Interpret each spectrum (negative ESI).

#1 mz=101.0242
98.8617	8
67.0269	7
60.0165	9
59.0135	100 (C2H3O2- loss of C2H2O)
57.0340	9 (C3H5O- loss of CO2)
C4H5O3-; most likely C4H6O3 as [M-H]-. No structure assigned. Estimated probability 0.95. It comes off at 3.4 min. Collision energy 35.
Structure candidates for C4H6O3 [M-H]-, most likely first: 3-hydroxybut-3-enoic Acid, C=C(O)CC(=O)O: 0.10 | Acetic anhydride, CC(=O)OC(C)=O: 0.04 | not listed: 0.86

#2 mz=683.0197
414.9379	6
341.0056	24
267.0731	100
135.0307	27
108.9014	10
Unassigned. It comes off at 3.4 min. Collision energy 35.

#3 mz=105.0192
59.0135	100 (C2H3O2- loss of CH2O2)
Composition C3H5O4-; not identified further. Estimated probability 0.95. It comes off at 3.4 min. Collision energy 35.

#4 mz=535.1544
268.0768	4
267.0731	100
135.0307	54 (C5H3N4O-)
Composition C20H23N8O10-; not identified further. Estimated probability 0.99. It comes off at 3.4 min. Collision energy 35.

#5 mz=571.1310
303.0500	5
267.0731	100
135.0308	24 (C5H3N4O-)
Composition C20H24ClN8O10-; not identified further. This ion alone may not settle the call. Estimated probability 0.97. It comes off at 3.4 min. Collision energy 35.

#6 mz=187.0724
152.9385	42
145.0618	48 (C5H9N2O3- loss of C2H2O)
127.0507	91 (C5H7N2O2- loss of C2H4O2)
125.0712	82 (C6H9N2O- loss of CH2O3)
58.0294	100 (C2H4NO-)
51.0795	44
Best ion formula, uncertain: C7H11N2O4-. Estimated probability 0.88. It comes off at 3.4 min. Collision energy 35.

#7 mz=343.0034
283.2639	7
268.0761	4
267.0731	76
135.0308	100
No annotation. It comes off at 3.4 min. Collision energy 35.

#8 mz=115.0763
115.0758	46 (precursor)
110.1186	30
71.0133	100 (C3H3O2- loss of C3H8)
59.0135	31 (C2H3O2- loss of C4H8)
51.9436	25
Composition C6H11O2-; not identified further. Estimated probability 1.00. It comes off at 3.4 min. Collision energy 35.

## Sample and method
Organism: Vibrio cholerae
Mass spectrometer: Thermo Fusion Orbitrap
Study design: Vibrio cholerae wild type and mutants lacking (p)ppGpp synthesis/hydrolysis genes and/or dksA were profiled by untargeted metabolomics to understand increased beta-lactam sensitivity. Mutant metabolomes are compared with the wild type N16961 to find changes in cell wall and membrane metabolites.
Sample metadata: method: hilic neg; material: bacterial cells; strain: N16961 background; sample source: Bacterial origin; factor: mutanat
Study: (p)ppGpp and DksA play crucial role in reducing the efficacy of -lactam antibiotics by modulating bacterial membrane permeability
